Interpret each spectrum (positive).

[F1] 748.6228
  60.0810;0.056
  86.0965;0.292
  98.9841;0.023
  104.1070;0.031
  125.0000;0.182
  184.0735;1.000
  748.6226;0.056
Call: Level 3: PC O-34:0 | C42H86NO7P | [M+H]+. Retention time: 8.8 min.
Peak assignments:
60.0810 C3H10N+
86.0965 C5H12N+
125.0000 C2H6O4P+
184.0735 C5H15NO4P+
748.6226 C42H87NO7P+ (precursor)

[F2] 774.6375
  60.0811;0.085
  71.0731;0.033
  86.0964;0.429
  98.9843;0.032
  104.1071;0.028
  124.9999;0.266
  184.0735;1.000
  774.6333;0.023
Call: Level 3: PC O-36:1 | C44H88NO7P | [M+H]+. Retention time: 8.8 min.
Peak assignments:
60.0811 C3H10N+
86.0964 C5H12N+
124.9999 C2H6O4P+
184.0735 C5H15NO4P+
774.6333 C44H89NO7P+ (precursor)

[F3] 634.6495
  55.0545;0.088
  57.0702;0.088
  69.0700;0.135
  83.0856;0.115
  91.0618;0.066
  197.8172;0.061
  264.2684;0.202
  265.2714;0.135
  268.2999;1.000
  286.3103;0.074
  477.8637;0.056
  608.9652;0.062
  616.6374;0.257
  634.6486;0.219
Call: Ion formula C42H84NO2+; adduct and structure open. Retention time: 8.8 min.
Peak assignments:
55.0545 C4H7+
57.0702 C4H9+
69.0700 C5H9+
83.0856 C6H11+
264.2684 C18H34N+
268.2999 C18H38N+
286.3103 C18H40NO+
616.6374 C42H82NO+ loss of H2O
634.6486 C42H84NO2+ (precursor)

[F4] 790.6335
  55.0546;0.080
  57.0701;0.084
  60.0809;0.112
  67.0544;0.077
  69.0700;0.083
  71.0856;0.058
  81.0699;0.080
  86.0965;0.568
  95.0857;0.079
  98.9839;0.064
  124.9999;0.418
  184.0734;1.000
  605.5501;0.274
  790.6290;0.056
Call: phosphatidylcholine; PC 36:0; C44H88NO8P; [M+H]+. Sum composition; the individual chains are not resolved. Retention time: 8.8 min.
Peak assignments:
55.0546 C4H7+
57.0701 C4H9+
60.0809 C3H10N+
67.0544 C5H7+
69.0700 C5H9+
71.0856 C5H11+
81.0699 C6H9+
86.0965 C5H12N+
95.0857 C7H11+
98.9839 H4O4P+
124.9999 C2H6O4P+
184.0734 C5H15NO4P+
605.5501 C39H73O4+
790.6290 C44H89NO8P+ (precursor)

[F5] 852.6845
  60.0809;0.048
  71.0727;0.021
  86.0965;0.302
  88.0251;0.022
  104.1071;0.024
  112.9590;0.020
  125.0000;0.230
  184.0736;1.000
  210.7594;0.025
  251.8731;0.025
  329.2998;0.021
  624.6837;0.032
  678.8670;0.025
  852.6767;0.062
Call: ether phosphatidylcholine; PC O-42:4; C50H94NO7P; [M+H]+. Retention time: 8.7 min.
Peak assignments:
60.0809 C3H10N+
86.0965 C5H12N+
125.0000 C2H6O4P+
184.0736 C5H15NO4P+
852.6767 C50H95NO7P+ (precursor)

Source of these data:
MS platform: Q Exactive
Run type: blank
Project: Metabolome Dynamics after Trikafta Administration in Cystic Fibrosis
Tags: Cystic fibrosis, TRIKAFTA
